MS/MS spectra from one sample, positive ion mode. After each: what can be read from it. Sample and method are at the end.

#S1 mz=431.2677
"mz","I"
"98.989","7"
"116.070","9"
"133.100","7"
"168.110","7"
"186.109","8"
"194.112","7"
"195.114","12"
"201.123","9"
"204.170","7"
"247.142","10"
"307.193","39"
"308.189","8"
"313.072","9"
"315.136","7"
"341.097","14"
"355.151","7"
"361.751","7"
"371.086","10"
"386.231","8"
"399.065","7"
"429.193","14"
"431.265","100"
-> Unknown. RT = 2.8 min

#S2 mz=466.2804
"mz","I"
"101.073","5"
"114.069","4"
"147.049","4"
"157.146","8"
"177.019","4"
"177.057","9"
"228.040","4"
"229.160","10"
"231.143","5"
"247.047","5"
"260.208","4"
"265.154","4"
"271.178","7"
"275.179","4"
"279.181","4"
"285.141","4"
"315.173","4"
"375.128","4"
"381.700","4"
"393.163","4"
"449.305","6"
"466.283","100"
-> No confident match or formula. RT = 2.8 min

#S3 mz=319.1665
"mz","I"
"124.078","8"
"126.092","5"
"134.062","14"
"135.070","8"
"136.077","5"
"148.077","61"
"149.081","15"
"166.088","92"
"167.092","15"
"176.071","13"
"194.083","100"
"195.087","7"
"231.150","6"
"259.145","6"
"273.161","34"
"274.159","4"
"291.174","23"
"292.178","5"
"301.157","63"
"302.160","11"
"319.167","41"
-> Likely formula C17H22N2O4 ([M+H]+, ion C17H23N2O4+). Estimated probability 0.95. RT = 3.2 min.
Peak assignments: m/z 124.078 C7H10NO+ | m/z 126.092 C7H12NO+ | m/z 134.062 C8H8NO+ | m/z 136.077 C8H10NO+ | m/z 148.077 C9H10NO+ | m/z 166.088 C9H12NO2+ | m/z 176.071 C10H10NO2+ | m/z 194.083 C10H12NO3+ | m/z 231.150 C14H19N2O+ (loss of C3H4O3) | m/z 259.145 C15H19N2O2+ (loss of C2H4O2) | m/z 273.161 C16H21N2O2+ (loss of CH2O2) | m/z 291.174 C16H23N2O3+ (loss of CO) | m/z 301.157 C17H21N2O3+ (loss of H2O) | m/z 319.167 precursor

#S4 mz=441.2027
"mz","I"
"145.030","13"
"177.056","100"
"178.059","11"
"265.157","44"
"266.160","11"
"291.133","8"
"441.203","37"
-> Formula C24H28N2O6, ion [M+H]+. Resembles Diferuloyl putrescine (Oc1ccc(C=CC(=O)NCCCCNC(=O)C=Cc2ccc(O)c(OC)c2)cc1OC) but not peak for peak; possibly an isomer. RT = 3.5 min.
Peak assignments: m/z 145.030 C9H5O2+ | m/z 177.056 C10H9O3+ | m/z 265.157 C14H21N2O3+ | m/z 441.203 precursor

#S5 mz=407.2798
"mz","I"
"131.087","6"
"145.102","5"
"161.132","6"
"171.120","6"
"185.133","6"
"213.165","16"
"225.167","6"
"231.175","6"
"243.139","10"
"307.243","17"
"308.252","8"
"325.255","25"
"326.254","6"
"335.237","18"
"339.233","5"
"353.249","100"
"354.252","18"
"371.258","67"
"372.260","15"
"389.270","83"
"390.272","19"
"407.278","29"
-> C24H38O5, [M+H]+: 3-alpha-7-beta-12-keto or an isomer (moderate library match). CC(CCC(=O)O)C1CCC2C3C(O)CC4CC(O)CCC4(C)C3CC(=O)C12C. RT = 3.8 min.
Peak assignments: m/z 131.087 C10H11+ | m/z 145.102 C11H13+ | m/z 161.132 C12H17+ | m/z 185.133 C14H17+ | m/z 213.165 C16H21+ | m/z 231.175 C16H23O+ | m/z 307.243 C23H31+ | m/z 325.255 C23H33O+ (loss of CH6O4) | m/z 335.237 C24H31O+ (loss of H8O4) | m/z 353.249 C24H33O2+ (loss of 3 H2O) | m/z 371.258 C24H35O3+ (loss of 2 H2O) | m/z 389.270 C24H37O4+ (loss of H2O) | m/z 407.278 precursor

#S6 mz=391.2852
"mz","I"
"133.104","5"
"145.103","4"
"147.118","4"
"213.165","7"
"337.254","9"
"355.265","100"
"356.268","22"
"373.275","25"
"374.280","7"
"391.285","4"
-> Composition C24H39O4+; not identified further. Likely class: Steroids and steroid derivatives. Estimated probability 1.00. RT = 4.0 min.
Peak assignments: m/z 145.103 C11H13+ | m/z 147.118 C11H15+ | m/z 213.165 C16H21+ | m/z 337.254 C24H33O+ (loss of 3 H2O) | m/z 355.265 C24H35O2+ (loss of 2 H2O) | m/z 373.275 C24H37O3+ (loss of H2O) | m/z 391.285 precursor

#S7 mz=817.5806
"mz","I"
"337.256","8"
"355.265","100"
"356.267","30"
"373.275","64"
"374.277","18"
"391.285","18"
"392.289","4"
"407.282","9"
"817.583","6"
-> Tentative composition C48H81O10+. Estimated probability 0.72. RT = 4.0 min.
Candidates for C24H40O5 [2M+H]+, with the chance of each: cholic acid, CC(CCC(=O)O)C1CCC2C3C(O)CC4CC(O)CCC4(C)C3CC(O)C12C: 0.30 | none of these: 0.70
Peak assignments: m/z 337.256 C24H33O+ | m/z 355.265 C24H35O2+ | m/z 373.275 C24H37O3+ | m/z 391.285 C24H39O4+ | m/z 407.282 C24H39O5+ | m/z 817.583 precursor

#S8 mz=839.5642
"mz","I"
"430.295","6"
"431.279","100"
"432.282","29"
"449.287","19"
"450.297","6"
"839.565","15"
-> Composition C48H80NaO10+; not identified further. Estimated probability 0.98. RT = 4.2 min

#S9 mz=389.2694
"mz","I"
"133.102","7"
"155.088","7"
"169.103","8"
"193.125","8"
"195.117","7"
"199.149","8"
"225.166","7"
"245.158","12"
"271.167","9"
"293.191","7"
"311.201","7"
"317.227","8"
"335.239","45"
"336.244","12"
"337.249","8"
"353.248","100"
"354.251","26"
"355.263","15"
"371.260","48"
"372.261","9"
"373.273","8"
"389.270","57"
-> Composition C24H37O4+; not identified further. Likely class: Steroids and steroid derivatives. Possibly formed in the source. Estimated probability 1.00. RT = 4.2 min.
Peak assignments: m/z 133.102 C10H13+ | m/z 155.088 C12H11+ | m/z 169.103 C13H13+ | m/z 193.125 C12H17O2+ | m/z 195.117 C15H15+ | m/z 199.149 C15H19+ | m/z 225.166 C17H21+ | m/z 245.158 C16H21O2+ | m/z 293.191 C21H25O+ (loss of C3H12O3) | m/z 311.201 C21H27O2+ (loss of C3H10O2) | m/z 317.227 C24H29+ (loss of H8O4) | m/z 335.239 C24H31O+ (loss of 3 H2O) | m/z 353.248 C24H33O2+ (loss of 2 H2O) | m/z 371.260 C24H35O3+ (loss of H2O) | m/z 389.270 precursor

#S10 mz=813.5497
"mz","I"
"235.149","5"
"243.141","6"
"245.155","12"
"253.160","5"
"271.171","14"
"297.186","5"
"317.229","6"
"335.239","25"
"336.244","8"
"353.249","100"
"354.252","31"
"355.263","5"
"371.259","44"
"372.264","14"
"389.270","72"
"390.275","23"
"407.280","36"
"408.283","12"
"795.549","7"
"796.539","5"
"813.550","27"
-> Composition C48H77O10+; not identified further. Estimated probability 1.00. RT = 4.2 min.
Peak assignments: m/z 235.149 C18H19+ | m/z 243.141 C16H19O2+ | m/z 245.155 C16H21O2+ | m/z 253.160 C18H21O+ | m/z 271.171 C18H23O2+ | m/z 297.186 C20H25O2+ | m/z 317.229 C24H29+ | m/z 335.239 C24H31O+ | m/z 353.249 C24H33O2+ | m/z 355.263 C24H35O2+ | m/z 371.259 C24H35O3+ | m/z 389.270 C24H37O4+ | m/z 795.549 C48H75O9+ (loss of H2O) | m/z 813.550 precursor

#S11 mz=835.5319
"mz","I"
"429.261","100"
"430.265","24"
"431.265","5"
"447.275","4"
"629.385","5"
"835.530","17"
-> Composition C48H76NaO10+; not identified further. Estimated probability 0.97. RT = 4.3 min.
Peak assignments: m/z 629.385 C38H54NaO6+ | m/z 835.530 precursor

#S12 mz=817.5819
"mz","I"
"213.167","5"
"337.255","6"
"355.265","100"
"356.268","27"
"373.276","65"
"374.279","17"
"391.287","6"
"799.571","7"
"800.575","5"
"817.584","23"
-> Tentative composition C48H81O10+. Estimated probability 0.72. RT = 4.6 min.
Candidates for C24H40O5 [2M+H]+, with the chance of each: cholic acid, CC(CCC(=O)O)C1CCC2C3C(O)CC4CC(O)CCC4(C)C3CC(O)C12C: 0.30 | none of these: 0.70
Peak assignments: m/z 213.167 C16H21+ | m/z 337.255 C24H33O+ | m/z 355.265 C24H35O2+ | m/z 373.276 C24H37O3+ | m/z 391.287 C24H39O4+ | m/z 799.571 C48H79O9+ (loss of H2O) | m/z 817.584 precursor

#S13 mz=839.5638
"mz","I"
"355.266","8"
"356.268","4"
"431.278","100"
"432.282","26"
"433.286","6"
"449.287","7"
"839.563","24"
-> Composition C48H80NaO10+; not identified further. Estimated probability 1.00. RT = 4.6 min

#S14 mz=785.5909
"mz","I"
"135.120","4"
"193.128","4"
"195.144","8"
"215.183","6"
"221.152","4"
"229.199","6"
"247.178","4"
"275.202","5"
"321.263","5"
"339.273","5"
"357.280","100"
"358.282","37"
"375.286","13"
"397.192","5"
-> Composition C48H81O8+; not identified further. Estimated probability 0.92. RT = 4.7 min.
Peak assignments: m/z 215.183 C16H23+ | m/z 275.202 C18H27O2+ | m/z 339.273 C24H35O+ | m/z 357.280 C24H37O2+ | m/z 397.192 C20H29O8+

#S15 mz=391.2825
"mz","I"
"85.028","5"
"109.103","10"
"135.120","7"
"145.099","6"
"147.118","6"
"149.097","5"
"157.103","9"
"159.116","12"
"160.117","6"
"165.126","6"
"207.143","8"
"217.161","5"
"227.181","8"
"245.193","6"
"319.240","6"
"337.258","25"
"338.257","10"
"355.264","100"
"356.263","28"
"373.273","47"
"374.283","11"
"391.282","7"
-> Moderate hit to 3a,7k-chenodeoxy-cholic-acid, CC(CCC(=O)O)C1CCC2C3C(=O)CC4CC(O)CCC4(C)C3CCC12C; C24H38O4 as [M+H]+. The formula is firmer than the structure. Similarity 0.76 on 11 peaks. RT = 4.9 min.
Peak assignments: m/z 159.116 C12H15+ | m/z 227.181 C17H23+ | m/z 245.193 C17H25O+ | m/z 337.258 C24H33O+ (loss of 3 H2O) | m/z 355.264 C24H35O2+ (loss of 2 H2O) | m/z 373.273 C24H37O3+ (loss of H2O) | m/z 391.282 precursor

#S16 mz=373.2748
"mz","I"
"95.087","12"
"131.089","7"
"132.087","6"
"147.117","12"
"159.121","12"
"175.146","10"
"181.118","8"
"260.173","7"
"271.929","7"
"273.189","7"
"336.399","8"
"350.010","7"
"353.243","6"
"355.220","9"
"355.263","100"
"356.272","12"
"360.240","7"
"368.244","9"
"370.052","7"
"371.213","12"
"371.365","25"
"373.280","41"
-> Composition C24H37O3+; not identified further. Estimated probability 0.90. RT = 5.1 min.
Peak assignments: m/z 95.087 C7H11+ | m/z 147.117 C11H15+ | m/z 273.189 C18H25O2+ | m/z 355.263 C24H35O2+ (loss of H2O) | m/z 373.280 precursor

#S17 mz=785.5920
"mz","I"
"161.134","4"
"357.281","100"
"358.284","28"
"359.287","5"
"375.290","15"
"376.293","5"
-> Composition C48H81O8+; not identified further. Estimated probability 1.00. RT = 5.2 min.
Peak assignments: m/z 161.134 C12H17+ | m/z 357.281 C24H37O2+ | m/z 375.290 C24H39O3+

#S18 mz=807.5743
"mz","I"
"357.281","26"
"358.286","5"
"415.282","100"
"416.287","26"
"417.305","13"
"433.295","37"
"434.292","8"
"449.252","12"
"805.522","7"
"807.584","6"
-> Composition C48H80NaO8+; not identified further. Estimated probability 0.97. RT = 5.2 min

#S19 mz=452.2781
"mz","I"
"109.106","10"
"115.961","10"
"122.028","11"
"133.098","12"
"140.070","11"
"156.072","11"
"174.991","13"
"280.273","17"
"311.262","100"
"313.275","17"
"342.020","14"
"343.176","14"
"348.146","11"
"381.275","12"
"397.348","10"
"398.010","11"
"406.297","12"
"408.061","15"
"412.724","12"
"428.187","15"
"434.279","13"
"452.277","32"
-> lysophosphatidylethanolamine; LPE 16:1; C21H42NO7P; [M+H]+. Double-bond position and branching are not determined. RT = 5.5 min.
Peak assignments: m/z 140.070 C7H10NO2+ | m/z 311.262 C19H35O3+ | m/z 313.275 C19H37O3+ | m/z 452.277 precursor

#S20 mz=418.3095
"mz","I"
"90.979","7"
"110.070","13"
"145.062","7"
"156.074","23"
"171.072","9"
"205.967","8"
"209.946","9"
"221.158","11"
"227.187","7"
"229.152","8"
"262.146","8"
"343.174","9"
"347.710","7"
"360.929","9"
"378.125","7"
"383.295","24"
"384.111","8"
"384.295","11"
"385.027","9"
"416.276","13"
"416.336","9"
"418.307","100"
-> Not annotated. RT = 5.5 min

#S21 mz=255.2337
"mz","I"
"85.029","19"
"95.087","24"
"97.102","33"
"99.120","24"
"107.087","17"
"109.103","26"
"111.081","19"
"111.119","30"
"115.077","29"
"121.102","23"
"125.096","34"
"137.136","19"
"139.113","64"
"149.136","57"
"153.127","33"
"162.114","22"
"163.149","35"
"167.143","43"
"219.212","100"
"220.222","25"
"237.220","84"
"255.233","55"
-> Composition C16H31O2+; not identified further. Estimated probability 1.00. RT = 5.7 min.
Peak assignments: m/z 85.029 C4H5O2+ | m/z 95.087 C7H11+ | m/z 97.102 C7H13+ | m/z 107.087 C8H11+ | m/z 109.103 C8H13+ | m/z 111.081 C7H11O+ | m/z 111.119 C8H15+ | m/z 115.077 C6H11O2+ | m/z 121.102 C9H13+ | m/z 125.096 C8H13O+ | m/z 139.113 C9H15O+ | m/z 153.127 C10H17O+ | m/z 167.143 C11H19O+ (loss of C5H12O) | m/z 219.212 C16H27+ (loss of 2 H2O) | m/z 237.220 C16H29O+ (loss of H2O) | m/z 255.233 precursor

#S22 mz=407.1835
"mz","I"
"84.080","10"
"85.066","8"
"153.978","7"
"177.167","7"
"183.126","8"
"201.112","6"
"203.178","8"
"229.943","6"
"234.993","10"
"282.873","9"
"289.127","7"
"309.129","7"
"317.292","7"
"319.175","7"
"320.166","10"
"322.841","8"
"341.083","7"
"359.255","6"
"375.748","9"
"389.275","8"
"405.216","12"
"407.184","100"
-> Unknown. RT = 5.8 min

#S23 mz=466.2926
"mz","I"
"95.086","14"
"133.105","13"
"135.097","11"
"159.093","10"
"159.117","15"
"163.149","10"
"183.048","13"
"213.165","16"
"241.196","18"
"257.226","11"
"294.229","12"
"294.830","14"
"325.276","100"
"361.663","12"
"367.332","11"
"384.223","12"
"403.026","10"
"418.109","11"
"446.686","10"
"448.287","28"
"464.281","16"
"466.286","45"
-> lysophosphatidylethanolamine; LPE 17:1; C22H44NO7P; [M+H]+. RT = 5.8 min.
Peak assignments: m/z 95.086 C7H11+ | m/z 159.117 C12H15+ | m/z 163.149 C12H19+ | m/z 213.165 C16H21+ | m/z 241.196 C18H25+ | m/z 257.226 C19H29+ | m/z 325.276 C20H37O3+ | m/z 448.287 C22H43NO6P+ (loss of H2O)

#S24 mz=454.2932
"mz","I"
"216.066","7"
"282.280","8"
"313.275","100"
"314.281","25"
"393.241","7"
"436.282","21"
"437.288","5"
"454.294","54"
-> Fragments are those of a lysophosphatidylethanolamine. Mass fits LPE 16:0, C21H44NO7P, as [M+H]+. RT = 5.9 min.
Peak assignments: m/z 282.280 C18H36NO+ | m/z 313.275 C19H37O3+ | m/z 393.241 C19H38O6P+ (loss of C2H7NO) | m/z 436.282 C21H43NO6P+ (loss of H2O) | m/z 454.294 precursor

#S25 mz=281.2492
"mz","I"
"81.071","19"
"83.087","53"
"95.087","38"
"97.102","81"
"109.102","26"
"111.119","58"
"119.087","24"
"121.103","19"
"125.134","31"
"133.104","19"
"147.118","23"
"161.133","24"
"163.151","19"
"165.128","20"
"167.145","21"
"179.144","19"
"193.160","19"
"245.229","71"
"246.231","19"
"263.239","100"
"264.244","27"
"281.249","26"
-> Composition C18H33O2+; not identified further. Likely class: Fatty Acyls. Estimated probability 1.00. RT = 6.0 min.
Peak assignments: m/z 81.071 C6H9+ | m/z 83.087 C6H11+ | m/z 95.087 C7H11+ | m/z 97.102 C7H13+ | m/z 109.102 C8H13+ | m/z 111.119 C8H15+ | m/z 119.087 C9H11+ | m/z 121.103 C9H13+ | m/z 125.134 C9H17+ | m/z 133.104 C10H13+ | m/z 147.118 C11H15+ | m/z 163.151 C12H19+ | m/z 165.128 C11H17O+ | m/z 167.145 C11H19O+ | m/z 179.144 C12H19O+ | m/z 193.160 C13H21O+ (loss of C5H12O) | m/z 245.229 C18H29+ (loss of 2 H2O) | m/z 263.239 C18H31O+ (loss of H2O) | m/z 281.249 precursor

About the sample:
Organism: Homo sapiens
Mass spectrometer: impact
Time: day 24
Material: feces
Extract: ethanol-water (9:1)
Clinical group: healthy
Method: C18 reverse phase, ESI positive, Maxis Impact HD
Dataset: Malawi Legume Study
